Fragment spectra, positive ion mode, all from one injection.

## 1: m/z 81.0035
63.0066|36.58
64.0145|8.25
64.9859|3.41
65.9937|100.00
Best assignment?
No confident match or formula. RT = 757 s

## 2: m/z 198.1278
85.0649|8.47
91.0544|100.00 C7H7+
106.0654|3.56
140.0731|6.11
180.0636|3.71
181.0668|21.12
181.1013|6.20 C14H13+
198.1279|17.19 C14H16N+ precursor
What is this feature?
Composition C14H16N+; not identified further. RT = 758 s

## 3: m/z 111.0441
53.0389|0.55 C4H5+
55.0182|1.98 C3H3O+
55.0546|11.45 C4H7+
65.0388|2.07 C5H5+
67.0545|1.78 C5H7+
69.0337|1.11 C4H5O+
69.0700|0.61
78.9945|0.90
83.0493|9.55 C5H7O+
83.0857|0.82
91.0545|0.91
93.0338|7.58 C6H5O+
93.0702|3.35
111.0443|100.00 C6H7O2+ precursor
Annotation?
Ion C6H7O2+, likely [M+H]+ of C6H6O2; structure open. RT = 759 s.
Chance of each structure for C6H6O2 [M+H]+: cyclohex-3-ene-1,2-dione, O=C1C=CCCC1=O, p=4%; 2-methylidenecyclopentane-1,3-dione, C=C1C(=O)CCC1=O, p=3%; 2-ethenyl-2H-furan-5-one, C=CC1C=CC(=O)O1, p=3%; other, p=90%

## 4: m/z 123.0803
55.0545|1.59 C4H7+
57.0701|1.08 C4H9+
60.9382|0.99
67.0544|10.16 C5H7+
69.0336|0.76
79.0543|3.15 C6H7+
80.0496|1.75
81.0700|20.73 C6H9+
93.0700|2.92 C7H9+
95.0494|5.18 C6H7O+
95.0605|0.89
95.0857|16.15 C7H11+
96.0445|1.19
105.0700|2.48 C8H9+
106.9437|3.84
108.0572|3.69 C7H8O+•
108.9595|2.25
123.0806|100.00 C8H11O+ precursor
Which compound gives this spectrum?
Ion C8H11O+, likely [M+H]+ of C8H10O; structure open. Likely class: Phenols. RT = 768 s.
Chance of each structure for C8H10O [M+H]+: 3,4-Xylenol, Cc1ccc(O)cc1C, p=6%; 2-Methylbenzyl alcohol, Cc1ccccc1CO, p=4%; 2,4-dimethylphenol, Cc1ccc(O)c(C)c1, p=4%; 4-Ethylphenol, CCc1ccc(O)cc1, p=4%; 2,6-Xylenol, Cc1cccc(C)c1O, p=4%; other, p=78%

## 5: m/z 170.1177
55.0545|15.99 C4H7+
67.0544|17.63 C5H7+
79.0544|22.71 C6H7+
81.0700|8.89 C6H9+
83.0857|46.31 C6H11+
86.0602|8.86 C4H8NO+
93.0701|23.54 C7H9+
97.1014|73.68 C7H13+
100.1123|8.57 C6H14N+
107.0857|77.59 C8H11+
109.1014|12.21 C8H13+
124.1123|43.65 C8H14N+
125.0963|89.65 C8H13O+
135.0806|53.47 C9H11O+
142.1229|45.04 C8H16NO+
152.1072|18.43 C9H14NO+
153.0912|27.12 C9H13O2+
170.1178|100.00 C9H16NO2+ precursor
Best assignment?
Composition C9H16NO2+; not identified further. RT = 773 s

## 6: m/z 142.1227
55.0181|3.53 C3H3O+
55.0545|29.81 C4H7+
57.0702|11.31 C4H9+
69.0337|8.42 C4H5O+
69.0700|4.86 C5H9+
72.0446|2.35
79.0544|2.58
81.0701|4.19 C6H9+
83.0857|69.29 C6H11+
84.0808|2.47
86.0602|11.83 C4H8NO+
97.1014|74.27 C7H13+
100.0758|6.26 C5H10NO+
100.1122|13.75 C6H14N+
107.0857|8.86 C8H11+
124.1124|3.96 C8H14N+
125.0963|49.95 C8H13O+
142.1229|100.00 C8H16NO+ precursor
Which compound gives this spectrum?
Composition C8H16NO+; not identified further. RT = 774 s

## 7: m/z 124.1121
55.0545|2.27 C4H7+
56.0498|0.97 C3H6N+
58.0654|4.84 C3H8N+
67.0544|6.42 C5H7+
79.0544|20.35 C6H7+
81.0700|7.35 C6H9+
82.0653|8.42 C5H8N+
83.0731|1.59
83.0856|3.13 C6H11+
91.0544|1.20
96.0446|6.65
96.0809|2.83 C6H10N+
97.1014|0.74
105.0701|1.23
107.0857|12.57 C8H11+
109.0651|0.77
109.0888|0.98
124.1123|100.00 C8H14N+ precursor
Annotation?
Composition C8H14N+; not identified further. RT = 775 s

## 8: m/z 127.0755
55.0544|22.16 C4H7+
57.0336|15.38 C3H5O+
57.0700|24.13 C4H9+
67.0543|12.10 C5H7+
71.0493|40.47 C4H7O+
79.0542|13.03 C6H7+
81.0336|15.59 C5H5O+
81.0700|75.31 C6H9+
83.0491|17.26 C5H7O+
85.0284|17.67 C4H5O2+
85.0649|29.20 C5H9O+
99.0806|7.24 C6H11O+
99.0918|11.16
109.0286|26.03
109.0651|46.03 C7H9O+
113.0189|6.79
113.0347|7.93
127.0757|100.00 C7H11O2+ precursor
Annotation?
Ion C7H11O2+, likely [M+H]+ of C7H10O2; structure open. RT = 788 s.
Chance of each structure for C7H10O2 [M+H]+: 5-methylhex-4-ene-2,3-dione, CC(=O)C(=O)C=C(C)C, p=12%; 2-oxohept-3-enal, CCCC=CC(=O)C=O, p=6%; CC1CC(C)C(=O)C1=O, p=6%; 2-methylhex-2-enedial, CC(C=O)=CCCC=O, p=5%; other, p=71%

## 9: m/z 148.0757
116.0496|2.00 C8H6N+
117.0575|1.48
118.0653|2.89 C8H8N+
130.0652|0.52
133.0524|10.55 C8H7NO+•
134.0603|18.66 C8H8NO+
148.0759|100.00 C9H10NO+ precursor
Which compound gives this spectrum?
Ion C9H10NO+, likely [M+H]+ of C9H9NO; structure open. RT = 792 s.
Chance of each structure: 5-Methoxyindole, COc1ccc2[nH]ccc2c1 as [M+H]+, p=15%; Methyl 2-(methylamino)benzoate, CNc1ccccc1C(=O)OC as [M+H-H2O]+, p=4%; other, p=81%

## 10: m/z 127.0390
53.0389|21.11 C4H5+
55.0181|6.69 C3H3O+
57.0338|4.58 C3H5O+
57.0702|7.20
67.0544|3.49
69.0337|47.22 C4H5O+
71.0128|5.53 C3H3O2+
71.0493|26.93 C4H7O+
81.0336|56.49 C5H5O+
81.0701|11.94
83.0129|3.48 C4H3O2+
85.0285|7.40 C4H5O2+
85.0649|6.29
97.0286|48.66 C5H5O2+
99.0442|26.98 C5H7O2+
109.0286|22.13 C6H5O2+
109.0649|6.91
127.0391|100.00 C6H7O3+ precursor
Identity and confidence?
Level 3: related to the [M+H-H2O]+ ion of Monomethyl glutaric acid, COC(=O)CCCC(=O)O, with -H2 (-2.0157 Da). That gives C6H7O3+. The formula is firmer than the structure. RT = 813 s

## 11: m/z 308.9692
57.0338|14.70 C3H5O+
61.0287|8.28 C2H5O2+
69.0337|56.30 C4H5O+
71.0129|8.24 C3H3O2+
71.0493|10.92 C4H7O+
73.0285|10.61 C3H5O2+
81.0337|66.21 C5H5O+
85.0286|100.00 C4H5O2+
89.0154|8.63 C4H6Cl+
97.0286|39.87 C5H5O2+
99.0442|30.64 C5H7O2+
103.0392|19.42 C4H7O3+
109.0286|65.19 C6H5O2+
127.0392|98.54 C6H7O3+
145.0498|21.09 C6H9O4+
199.0350|9.64
228.9221|23.83 C6H4Cl3O3+
291.1212|11.78
What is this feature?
Composition C8H12Cl3O6+; not identified further. RT = 815 s

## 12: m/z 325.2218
55.0545|8.06 C4H7+
57.0338|100.00 C3H5O+
59.0494|87.51 C3H7O+
69.0700|11.19 C5H9+
73.0286|35.87 C3H5O2+
73.0648|12.88 C4H9O+
75.0442|66.13 C3H7O2+
89.0598|37.31 C4H9O2+
97.0651|17.37 C6H9O+
99.0806|11.84 C6H11O+
113.0599|18.18 C6H9O2+
115.0756|51.59 C6H11O2+
117.0911|7.33 C6H13O2+
133.0861|63.06 C6H13O3+
173.1176|14.68 C9H17O3+
197.0782|15.17
205.9867|38.41
307.1525|13.83
Which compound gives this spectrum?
Ion C15H33O7+, likely [M+H]+ of C15H32O7; structure open. RT = 818 s.
Chance of each structure for C15H32O7 [M+H]+: CC(O)COCC(COCC(C)OCC(C)O)OCC(C)O, p=12%; CC(O)COC(C)COCC(O)COC(C)COC(C)CO, p=5%; other, p=83%

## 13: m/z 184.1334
69.0701|19.84 C5H9+
81.0700|16.13 C6H9+
83.0493|7.21 C5H7O+
86.0602|10.95
93.0701|17.82 C7H9+
95.0856|6.32 C7H11+
97.0649|12.41 C6H9O+
97.1014|22.24 C7H13+
100.0759|8.84
107.0857|14.10 C8H11+
111.1171|6.26 C8H15+
121.1014|71.48 C9H13+
138.1280|41.80 C9H16N+
139.1120|50.98 C9H15O+
149.0965|15.45 C10H13O+
156.1386|22.67 C9H18NO+
166.1230|9.49 C10H16NO+
184.1336|100.00 C10H18NO2+ precursor
What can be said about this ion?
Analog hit: Sebacic acid | O=C(O)CCCCCCCCC(=O)O | [M+H-H2O]+ | delta -0.9840 | +HN -O. That gives C10H18NO2+. The formula is firmer than the structure. RT = 852 s

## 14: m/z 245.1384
55.0545|5.62 C4H7+
57.0338|12.14 C3H5O+
67.0544|8.51 C5H7+
69.0336|4.77 C4H5O+
81.0701|4.45 C6H9+
83.0857|16.54 C6H11+
93.0701|5.88 C7H9+
97.1014|61.62 C7H13+
107.0857|13.88 C8H11+
125.0963|100.00 C8H13O+
135.0806|8.27 C9H11O+
143.1068|5.11
153.0912|7.93 C9H13O2+
171.1018|10.49 C9H15O3+
180.0633|8.98
182.0700|8.26
189.1124|58.01 C9H17O4+
245.1377|62.99 C12H21O5+ precursor
Which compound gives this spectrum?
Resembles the [M+H]+ spectrum of Diethyl 2-methyl-3-oxosuccinate (CCOC(=O)C(=O)C(C)C(=O)OCC, m/z 203.0914); the precursor differs by +C3H6. Ion C12H21O5+, neutral C12H20O5. The link is tentative. RT = 855 s

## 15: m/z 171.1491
56.0497|4.51 C3H6N+
69.0700|3.81 C5H9+
72.0445|23.79 C3H6NO+
83.0856|5.67 C6H11+
89.0711|44.68 C3H9N2O+
109.1014|8.30 C8H13+
111.0805|2.29
114.9709|2.23
124.9367|4.18
125.0963|2.51
128.9865|3.51
137.0964|3.28
143.0024|4.86
143.0858|4.37
154.1228|63.04 C9H16NO+
155.0022|2.33
157.0180|41.11
171.1494|100.00 C9H19N2O+ precursor
What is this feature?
Ion C9H19N2O+, likely [M+H]+ of C9H18N2O; structure open. RT = 864 s

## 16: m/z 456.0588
85.0285|82.23 C4H5O2+
102.9947|41.28 C4H4ClO+
103.0391|10.46 C4H7O3+
108.0445|14.25
109.0285|11.32 C6H5O2+
117.0103|23.25 C5H6ClO+
121.0052|26.42 C4H6ClO2+
127.0390|7.88 C6H7O3+
144.0211|13.22
145.0053|23.25 C6H6ClO2+
163.0159|82.91 C6H8ClO3+
180.9819|23.72 C6H7Cl2O2+
187.0157|8.48 C8H8ClO3+
198.9926|100.00 C6H9Cl2O3+
204.0425|10.32 C8H11ClNO3+
205.0265|31.86 C8H10ClO4+
222.0531|9.95 C8H13ClNO4+
223.0370|61.77 C8H12ClO5+
What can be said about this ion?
Ion C14H25Cl3NO9+, likely [M+NH4]+ of C14H21Cl3O9; structure open. Likely class: Organooxygen compounds. RT = 878 s.
Chance of each structure for C14H21Cl3O9 [M+NH4]+: CC(=O)OCC1OC(OC2(CCl)OC(CCl)C(O)C2O)C(O)C(O)C1Cl, p=44%; CC(=O)C1(OC2(CCl)OC(CCl)C(O)C2O)OC(CO)C(Cl)C(O)C1O, p=10%; CC(=O)OCC1OC(OC2(O)C(CCl)OC(CCl)C2O)C(O)C(O)C1Cl, p=9%; CC(=O)C1(CO)OC(OC2(CCl)OC(CCl)C(O)C2O)C(O)C(O)C1Cl, p=5%; other, p=32%

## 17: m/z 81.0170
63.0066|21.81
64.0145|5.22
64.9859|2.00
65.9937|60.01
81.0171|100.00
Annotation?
Not annotated. RT = 882 s

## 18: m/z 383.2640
55.0545|4.64 C4H7+
57.0338|78.96 C3H5O+
59.0494|100.00 C3H7O+
69.0700|5.48 C5H9+
73.0285|22.07 C3H5O2+
73.0649|6.33 C4H9O+
75.0442|65.97 C3H7O2+
89.0599|26.10 C4H9O2+
91.0392|5.67 C3H7O3+
97.0651|12.18 C6H9O+
99.0806|15.64 C6H11O+
113.0598|13.21 C6H9O2+
115.0755|41.85 C6H11O2+
117.0912|15.59 C6H13O2+
133.0862|58.54 C6H13O3+
173.1173|12.18 C9H17O3+
191.1279|5.02 C9H19O4+
251.0776|8.58
What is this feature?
Ion C18H39O8+, likely [M+H]+ of C18H38O8; structure open. Likely class: Organooxygen compounds. RT = 889 s

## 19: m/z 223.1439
55.0545|1.54 C4H7+
83.0857|6.82 C6H11+
96.0444|3.45 C5H6NO+
98.0602|15.94 C5H8NO+
107.0858|1.02 C8H11+
109.1014|1.11 C8H13+
126.0916|20.18 C7H12NO+
136.0759|4.92 C8H10NO+
150.0917|5.51 C9H12NO+
159.1172|1.11
163.1120|1.60 C11H15O+
167.0704|1.47
177.1278|1.79
178.1229|7.09 C11H16NO+
205.1225|1.60
205.1338|2.07 C12H17N2O+
206.1178|1.70 C12H16NO2+
223.1443|100.00 C12H19N2O2+ precursor
Which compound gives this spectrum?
Composition C12H19N2O2+; not identified further. RT = 899 s

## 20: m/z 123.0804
55.0545|2.89
57.0702|5.70 C4H9+
67.0545|15.60 C5H7+
69.0700|1.69
79.0544|5.20 C6H7+
80.0496|2.85
81.0701|73.58 C6H9+
93.0701|3.15 C7H9+
93.9358|1.49
95.0493|3.59 C6H7O+
95.0858|21.98 C7H11+
96.0447|1.86
105.0703|2.62
106.9437|7.20
108.0572|4.86
108.9595|4.99
123.0807|100.00 C8H11O+ precursor
Which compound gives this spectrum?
Composition C8H11O+; not identified further. Likely class: Phenols. Possibly formed in the source. RT = 901 s

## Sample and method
MS platform: Q Exactive HF
Preparation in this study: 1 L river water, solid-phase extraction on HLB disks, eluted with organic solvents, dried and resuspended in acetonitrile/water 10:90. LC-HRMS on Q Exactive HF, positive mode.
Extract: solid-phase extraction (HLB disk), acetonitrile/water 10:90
Method: LC-HRMS Q Exactive HF, positive mode
Setting: river, Luxembourg monitoring
Material: river surface water
Data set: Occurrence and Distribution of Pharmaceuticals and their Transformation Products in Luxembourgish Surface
